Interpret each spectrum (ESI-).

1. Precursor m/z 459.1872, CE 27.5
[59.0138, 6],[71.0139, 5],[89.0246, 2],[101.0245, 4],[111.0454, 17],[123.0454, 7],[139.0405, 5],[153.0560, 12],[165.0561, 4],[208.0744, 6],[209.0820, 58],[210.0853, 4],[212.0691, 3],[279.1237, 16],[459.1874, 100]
Composition C21H31O11-; not identified further.
Annotated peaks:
- 459.1874 precursor
- 279.1237 C15H19O5-
- 209.0820 C11H13O4-
- 208.0744 C11H12O4-•
- 165.0561 C9H9O3-
- 153.0560 C8H9O3-
- 139.0405 C7H7O3-
- 123.0454 C7H7O2-
- 111.0454 C6H7O2-
- 101.0245 C4H5O3-
- 89.0246 C3H5O3-
- 71.0139 C3H3O2-
- 59.0138 C2H3O2-

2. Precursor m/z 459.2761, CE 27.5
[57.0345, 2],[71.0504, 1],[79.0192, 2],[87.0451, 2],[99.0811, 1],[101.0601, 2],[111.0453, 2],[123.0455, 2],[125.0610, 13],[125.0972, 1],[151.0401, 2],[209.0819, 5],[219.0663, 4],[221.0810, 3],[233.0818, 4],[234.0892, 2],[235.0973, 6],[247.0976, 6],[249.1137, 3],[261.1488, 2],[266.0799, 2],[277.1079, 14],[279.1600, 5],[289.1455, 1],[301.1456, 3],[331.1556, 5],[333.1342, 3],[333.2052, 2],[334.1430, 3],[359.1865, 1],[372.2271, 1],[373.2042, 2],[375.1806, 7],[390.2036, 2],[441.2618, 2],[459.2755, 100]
C27H39O6-; most likely C27H40O6 as [M-H]-. No structure assigned.
Chance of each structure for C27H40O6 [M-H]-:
- Hyperielliptone hb, CCC(C)C(=O)C1=C(O)C2(CC3C(CCC3(C)O)C(C)(O)C2)C(=O)C(C)(CC=C(C)C)C1=O (22%)
- CCC(C)C(=O)C1=C(O)C(C)(CC=C(C)C)C(=O)C(CC(C)=O)(CC2CCCC2(C)O)C1=O (4%)
- other (74%)
Annotated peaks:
- 459.2755 precursor
- 390.2036 C22H30O6-•
- 375.1806 C21H27O6-
- 359.1865 C21H27O5-
- 334.1430 C18H22O6-•
- 333.1342 C18H21O6-
- 331.1556 C19H23O5-
- 301.1456 C18H21O4-
- 289.1455 C17H21O4-
- 279.1600 C16H23O4-
- 277.1079 C15H17O5-
- 266.0799 C13H14O6-•
- 249.1137 C14H17O4-
- 247.0976 C14H15O4-
- 235.0973 C13H15O4-
- 234.0892 C13H14O4-•
- 233.0818 C13H13O4-
- 219.0663 C12H11O4-
- 209.0819 C11H13O4-
- 151.0401 C8H7O3-
- 125.0972 C8H13O-
- 125.0610 C7H9O2-
- 123.0455 C7H7O2-
- 111.0453 C6H7O2-
- 101.0601 C5H9O2-
- 99.0811 C6H11O-
- 87.0451 C4H7O2-
- 79.0192 C5H3O-
- 71.0504 C4H7O-
- 57.0345 C3H5O-

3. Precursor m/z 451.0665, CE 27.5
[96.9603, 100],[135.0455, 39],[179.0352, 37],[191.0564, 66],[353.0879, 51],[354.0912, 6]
No annotation.

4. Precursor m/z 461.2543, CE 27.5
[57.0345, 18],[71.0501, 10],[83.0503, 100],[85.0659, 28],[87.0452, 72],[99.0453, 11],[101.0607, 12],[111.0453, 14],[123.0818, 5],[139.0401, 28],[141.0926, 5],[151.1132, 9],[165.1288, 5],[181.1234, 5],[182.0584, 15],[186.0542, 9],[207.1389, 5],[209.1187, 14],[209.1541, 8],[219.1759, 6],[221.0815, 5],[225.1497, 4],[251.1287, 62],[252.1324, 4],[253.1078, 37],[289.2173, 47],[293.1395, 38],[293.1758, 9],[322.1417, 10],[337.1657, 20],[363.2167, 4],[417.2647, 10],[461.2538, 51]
C26H37O7-; most likely C26H38O7 as [M-H]-. No structure assigned.
Annotated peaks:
- 461.2538 precursor
- 417.2647 C25H37O5-
- 363.2167 C21H31O5-
- 337.1657 C18H25O6-
- 322.1417 C17H22O6-•
- 293.1758 C17H25O4-
- 293.1395 C16H21O5-
- 289.2173 C19H29O2-
- 253.1078 C13H17O5-
- 251.1287 C14H19O4-
- 225.1497 C13H21O3-
- 221.0815 C12H13O4-
- 219.1759 C15H23O-
- 209.1541 C13H21O2-
- 209.1187 C12H17O3-
- 207.1389 C13H19O2-
- 182.0584 C9H10O4-•
- 181.1234 C11H17O2-
- 165.1288 C11H17O-
- 151.1132 C10H15O-
- 141.0926 C8H13O2-
- 139.0401 C7H7O3-
- 123.0818 C8H11O-
- 111.0453 C6H7O2-
- 101.0607 C5H9O2-
- 99.0453 C5H7O2-
- 87.0452 C4H7O2-
- 85.0659 C5H9O-
- 83.0503 C5H7O-
- 71.0501 C4H7O-
- 57.0345 C3H5O-

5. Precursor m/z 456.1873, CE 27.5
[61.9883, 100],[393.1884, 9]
Unassigned.

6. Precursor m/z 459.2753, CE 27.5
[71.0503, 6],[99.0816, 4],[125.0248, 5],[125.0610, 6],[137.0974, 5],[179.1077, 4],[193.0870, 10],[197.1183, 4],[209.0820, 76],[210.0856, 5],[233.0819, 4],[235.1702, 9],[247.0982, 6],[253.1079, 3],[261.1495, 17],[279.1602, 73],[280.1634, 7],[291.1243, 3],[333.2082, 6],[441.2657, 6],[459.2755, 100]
C27H39O6-; most likely C27H40O6 as [M-H]-. No structure assigned.
Annotated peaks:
- 459.2755 precursor
- 441.2657 C27H37O5-
- 333.2082 C20H29O4-
- 291.1243 C16H19O5-
- 279.1602 C16H23O4-
- 261.1495 C16H21O3-
- 253.1079 C13H17O5-
- 247.0982 C14H15O4-
- 235.1702 C15H23O2-
- 233.0819 C13H13O4-
- 209.0820 C11H13O4-
- 197.1183 C11H17O3-
- 193.0870 C11H13O3-
- 179.1077 C11H15O2-
- 137.0974 C9H13O-
- 125.0610 C7H9O2-
- 125.0248 C6H5O3-
- 99.0816 C6H11O-
- 71.0503 C4H7O-

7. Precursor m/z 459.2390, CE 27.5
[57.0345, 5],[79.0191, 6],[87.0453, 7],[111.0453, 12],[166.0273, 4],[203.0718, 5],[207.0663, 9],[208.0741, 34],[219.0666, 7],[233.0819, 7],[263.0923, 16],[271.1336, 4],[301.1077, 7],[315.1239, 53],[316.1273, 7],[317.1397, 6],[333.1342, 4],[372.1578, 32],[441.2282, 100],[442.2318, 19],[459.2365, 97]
Unassigned.

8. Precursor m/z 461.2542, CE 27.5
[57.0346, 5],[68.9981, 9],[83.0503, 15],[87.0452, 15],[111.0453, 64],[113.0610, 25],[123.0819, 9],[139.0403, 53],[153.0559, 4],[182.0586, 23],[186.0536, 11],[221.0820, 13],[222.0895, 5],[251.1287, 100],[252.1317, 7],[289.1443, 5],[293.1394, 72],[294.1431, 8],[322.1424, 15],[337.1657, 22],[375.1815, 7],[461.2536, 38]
C26H37O7-; most likely C26H38O7 as [M-H]-. No structure assigned.
Annotated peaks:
- 461.2536 precursor
- 375.1815 C21H27O6-
- 337.1657 C18H25O6-
- 322.1424 C17H22O6-•
- 293.1394 C16H21O5-
- 289.1443 C17H21O4-
- 251.1287 C14H19O4-
- 221.0820 C12H13O4-
- 186.0536 C8H10O5-•
- 182.0586 C9H10O4-•
- 153.0559 C8H9O3-
- 139.0403 C7H7O3-
- 123.0819 C8H11O-
- 113.0610 C6H9O2-
- 111.0453 C6H7O2-
- 87.0452 C4H7O2-
- 83.0503 C5H7O-
- 68.9981 C3HO2-
- 57.0346 C3H5O-

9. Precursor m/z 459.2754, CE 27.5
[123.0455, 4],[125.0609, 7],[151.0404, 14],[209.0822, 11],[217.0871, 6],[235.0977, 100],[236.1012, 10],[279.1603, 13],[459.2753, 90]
C27H39O6-; most likely C27H40O6 as [M-H]-. No structure assigned.
Chance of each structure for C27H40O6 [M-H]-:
- Hyperielliptone HA, C=C(C)C1CCC(C)(O)C1CC1=C2OC(C(C)(C)O)CC2(C)C(O)=C(C(=O)C(C)CC)C1=O (21%)
- other (79%)
Annotated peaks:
- 459.2753 precursor
- 279.1603 C16H23O4-
- 235.0977 C13H15O4-
- 217.0871 C13H13O3-
- 209.0822 C11H13O4-
- 151.0404 C8H7O3-
- 125.0609 C7H9O2-
- 123.0455 C7H7O2-

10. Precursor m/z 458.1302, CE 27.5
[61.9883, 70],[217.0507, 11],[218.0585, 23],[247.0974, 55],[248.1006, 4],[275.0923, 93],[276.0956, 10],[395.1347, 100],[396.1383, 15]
No annotation.

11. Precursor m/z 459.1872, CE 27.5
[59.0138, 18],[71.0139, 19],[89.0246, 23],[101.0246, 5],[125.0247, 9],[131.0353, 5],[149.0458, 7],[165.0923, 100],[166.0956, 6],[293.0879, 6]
C21H31O11-; most likely C21H32O11 as [M-H]-. No structure assigned.
Annotated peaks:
- 293.0879 C11H17O9-
- 165.0923 C10H13O2-
- 149.0458 C5H9O5-
- 131.0353 C5H7O4-
- 125.0247 C6H5O3-
- 101.0246 C4H5O3-
- 89.0246 C3H5O3-
- 71.0139 C3H3O2-
- 59.0138 C2H3O2-

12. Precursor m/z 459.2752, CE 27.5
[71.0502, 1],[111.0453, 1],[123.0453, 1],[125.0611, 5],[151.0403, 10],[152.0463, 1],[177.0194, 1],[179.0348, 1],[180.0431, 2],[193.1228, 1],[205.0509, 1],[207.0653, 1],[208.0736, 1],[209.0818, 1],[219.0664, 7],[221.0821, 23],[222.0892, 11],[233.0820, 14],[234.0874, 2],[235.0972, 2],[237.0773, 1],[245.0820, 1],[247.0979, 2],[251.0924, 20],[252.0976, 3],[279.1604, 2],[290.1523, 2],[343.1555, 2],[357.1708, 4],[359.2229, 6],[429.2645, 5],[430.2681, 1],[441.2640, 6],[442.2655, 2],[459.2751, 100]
C27H39O6-; most likely C27H40O6 as [M-H]-. No structure assigned.
Annotated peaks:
- 459.2751 precursor
- 441.2640 C27H37O5-
- 429.2645 C26H37O5-
- 359.2229 C22H31O4-
- 357.1708 C21H25O5-
- 343.1555 C20H23O5-
- 279.1604 C16H23O4-
- 251.0924 C13H15O5-
- 247.0979 C14H15O4-
- 245.0820 C14H13O4-
- 237.0773 C12H13O5-
- 235.0972 C13H15O4-
- 233.0820 C13H13O4-
- 222.0892 C12H14O4-•
- 221.0821 C12H13O4-
- 219.0664 C12H11O4-
- 209.0818 C11H13O4-
- 205.0509 C11H9O4-
- 193.1228 C12H17O2-
- 180.0431 C9H8O4-•
- 179.0348 C9H7O4-
- 177.0194 C9H5O4-
- 151.0403 C8H7O3-
- 125.0611 C7H9O2-
- 123.0453 C7H7O2-
- 111.0453 C6H7O2-
- 71.0502 C4H7O-

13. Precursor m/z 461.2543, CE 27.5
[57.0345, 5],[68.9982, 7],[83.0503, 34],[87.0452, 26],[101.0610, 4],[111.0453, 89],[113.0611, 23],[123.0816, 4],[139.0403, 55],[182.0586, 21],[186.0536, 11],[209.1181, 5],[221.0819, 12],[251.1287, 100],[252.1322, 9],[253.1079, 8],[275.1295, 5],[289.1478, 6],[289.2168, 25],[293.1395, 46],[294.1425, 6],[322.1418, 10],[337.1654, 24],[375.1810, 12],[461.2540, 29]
C26H37O7-; most likely C26H38O7 as [M-H]-. No structure assigned.
Annotated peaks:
- 461.2540 precursor
- 375.1810 C21H27O6-
- 337.1654 C18H25O6-
- 322.1418 C17H22O6-•
- 293.1395 C16H21O5-
- 289.2168 C19H29O2-
- 275.1295 C16H19O4-
- 253.1079 C13H17O5-
- 251.1287 C14H19O4-
- 221.0819 C12H13O4-
- 209.1181 C12H17O3-
- 186.0536 C8H10O5-•
- 182.0586 C9H10O4-•
- 139.0403 C7H7O3-
- 123.0816 C8H11O-
- 113.0611 C6H9O2-
- 111.0453 C6H7O2-
- 101.0610 C5H9O2-
- 87.0452 C4H7O2-
- 83.0503 C5H7O-
- 68.9982 C3HO2-
- 57.0345 C3H5O-

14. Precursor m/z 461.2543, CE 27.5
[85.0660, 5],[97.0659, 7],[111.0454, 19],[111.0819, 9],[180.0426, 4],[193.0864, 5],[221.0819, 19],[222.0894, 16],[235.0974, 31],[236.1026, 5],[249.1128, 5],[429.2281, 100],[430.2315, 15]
No annotation.

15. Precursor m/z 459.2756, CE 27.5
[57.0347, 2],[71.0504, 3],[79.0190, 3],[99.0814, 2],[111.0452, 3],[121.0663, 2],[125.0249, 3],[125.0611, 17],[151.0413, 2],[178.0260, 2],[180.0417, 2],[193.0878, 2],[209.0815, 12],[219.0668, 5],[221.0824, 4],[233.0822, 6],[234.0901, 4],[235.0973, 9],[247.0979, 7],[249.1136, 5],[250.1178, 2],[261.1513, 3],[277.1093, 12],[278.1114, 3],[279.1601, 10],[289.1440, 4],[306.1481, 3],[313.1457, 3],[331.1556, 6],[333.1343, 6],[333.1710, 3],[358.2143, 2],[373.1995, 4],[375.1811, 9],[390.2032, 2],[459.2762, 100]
C27H39O6-; most likely C27H40O6 as [M-H]-. No structure assigned.
Chance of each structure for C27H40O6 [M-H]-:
- Hyperielliptone hb, CCC(C)C(=O)C1=C(O)C2(CC3C(CCC3(C)O)C(C)(O)C2)C(=O)C(C)(CC=C(C)C)C1=O (22%)
- CCC(C)C(=O)C1=C(O)C(C)(CC=C(C)C)C(=O)C(CC(C)=O)(CC2CCCC2(C)O)C1=O (4%)
- other (74%)
Annotated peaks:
- 459.2762 precursor
- 375.1811 C21H27O6-
- 358.2143 C22H30O4-•
- 333.1710 C19H25O5-
- 333.1343 C18H21O6-
- 331.1556 C19H23O5-
- 313.1457 C19H21O4-
- 306.1481 C17H22O5-•
- 289.1440 C17H21O4-
- 279.1601 C16H23O4-
- 277.1093 C15H17O5-
- 249.1136 C14H17O4-
- 247.0979 C14H15O4-
- 235.0973 C13H15O4-
- 234.0901 C13H14O4-•
- 233.0822 C13H13O4-
- 221.0824 C12H13O4-
- 219.0668 C12H11O4-
- 209.0815 C11H13O4-
- 193.0878 C11H13O3-
- 125.0611 C7H9O2-
- 125.0249 C6H5O3-
- 121.0663 C8H9O-
- 111.0452 C6H7O2-
- 99.0814 C6H11O-
- 79.0190 C5H3O-
- 71.0504 C4H7O-
- 57.0347 C3H5O-

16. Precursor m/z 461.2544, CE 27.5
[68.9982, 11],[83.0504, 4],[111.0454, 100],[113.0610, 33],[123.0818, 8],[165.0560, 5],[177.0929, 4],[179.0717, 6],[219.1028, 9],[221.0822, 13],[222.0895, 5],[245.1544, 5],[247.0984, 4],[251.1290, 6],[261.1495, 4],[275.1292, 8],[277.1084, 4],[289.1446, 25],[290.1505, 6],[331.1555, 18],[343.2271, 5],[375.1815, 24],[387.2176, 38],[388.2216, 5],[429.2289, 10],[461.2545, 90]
Composition C26H37O7-; not identified further.
Annotated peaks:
- 461.2545 precursor
- 429.2289 C25H33O6-
- 387.2176 C23H31O5-
- 375.1815 C21H27O6-
- 343.2271 C22H31O3-
- 331.1555 C19H23O5-
- 289.1446 C17H21O4-
- 277.1084 C15H17O5-
- 275.1292 C16H19O4-
- 261.1495 C16H21O3-
- 251.1290 C14H19O4-
- 247.0984 C14H15O4-
- 245.1544 C16H21O2-
- 221.0822 C12H13O4-
- 219.1028 C13H15O3-
- 179.0717 C10H11O3-
- 177.0929 C11H13O2-
- 165.0560 C9H9O3-
- 123.0818 C8H11O-
- 113.0610 C6H9O2-
- 111.0454 C6H7O2-
- 83.0504 C5H7O-
- 68.9982 C3HO2-

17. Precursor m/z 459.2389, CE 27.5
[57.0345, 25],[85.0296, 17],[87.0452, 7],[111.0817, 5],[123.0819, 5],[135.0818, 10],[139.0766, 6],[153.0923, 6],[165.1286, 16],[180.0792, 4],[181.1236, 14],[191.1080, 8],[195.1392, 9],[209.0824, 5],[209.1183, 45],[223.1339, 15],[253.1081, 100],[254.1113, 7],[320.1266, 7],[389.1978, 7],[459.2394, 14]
C26H35O7-; most likely C26H36O7 as [M-H]-. No structure assigned.
Annotated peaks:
- 459.2394 precursor
- 389.1978 C22H29O6-
- 253.1081 C13H17O5-
- 223.1339 C13H19O3-
- 209.1183 C12H17O3-
- 209.0824 C11H13O4-
- 195.1392 C12H19O2-
- 191.1080 C12H15O2-
- 181.1236 C11H17O2-
- 165.1286 C11H17O-
- 153.0923 C9H13O2-
- 139.0766 C8H11O2-
- 135.0818 C9H11O-
- 123.0819 C8H11O-
- 111.0817 C7H11O-
- 87.0452 C4H7O2-
- 85.0296 C4H5O2-
- 57.0345 C3H5O-

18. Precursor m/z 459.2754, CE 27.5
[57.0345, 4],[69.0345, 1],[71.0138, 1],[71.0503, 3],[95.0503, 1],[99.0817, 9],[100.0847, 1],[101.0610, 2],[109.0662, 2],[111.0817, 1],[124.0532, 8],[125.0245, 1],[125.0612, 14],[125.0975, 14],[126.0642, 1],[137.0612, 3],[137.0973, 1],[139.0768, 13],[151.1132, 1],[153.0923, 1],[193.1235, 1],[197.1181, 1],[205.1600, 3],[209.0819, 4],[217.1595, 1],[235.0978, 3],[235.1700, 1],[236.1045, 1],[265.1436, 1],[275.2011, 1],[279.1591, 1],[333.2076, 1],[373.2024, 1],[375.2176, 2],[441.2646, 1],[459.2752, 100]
C27H39O6-; most likely C27H40O6 as [M-H]-. No structure assigned.
Chance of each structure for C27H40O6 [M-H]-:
- Hyperielliptone hb, CCC(C)C(=O)C1=C(O)C2(CC3C(CCC3(C)O)C(C)(O)C2)C(=O)C(C)(CC=C(C)C)C1=O (21%)
- Hyperielliptone HA, C=C(C)C1CCC(C)(O)C1CC1=C2OC(C(C)(C)O)CC2(C)C(O)=C(C(=O)C(C)CC)C1=O (10%)
- other (69%)
Annotated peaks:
- 459.2752 precursor
- 441.2646 C27H37O5-
- 375.2176 C22H31O5-
- 373.2024 C22H29O5-
- 333.2076 C20H29O4-
- 275.2011 C18H27O2-
- 235.1700 C15H23O2-
- 235.0978 C13H15O4-
- 217.1595 C15H21O-
- 209.0819 C11H13O4-
- 205.1600 C14H21O-
- 197.1181 C11H17O3-
- 193.1235 C12H17O2-
- 153.0923 C9H13O2-
- 151.1132 C10H15O-
- 139.0768 C8H11O2-
- 137.0973 C9H13O-
- 137.0612 C8H9O2-
- 125.0975 C8H13O-
- 125.0612 C7H9O2-
- 125.0245 C6H5O3-
- 124.0532 C7H8O2-•
- 111.0817 C7H11O-
- 109.0662 C7H9O-
- 101.0610 C5H9O2-
- 99.0817 C6H11O-
- 95.0503 C6H7O-
- 71.0503 C4H7O-
- 71.0138 C3H3O2-
- 69.0345 C4H5O-
- 57.0345 C3H5O-

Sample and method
Species named by the depositors: Hypericum longistylum
MS platform: Q Exactive
Study: Reference metabolome of Hypericum longistylum, several tissues, redundant spectra removed
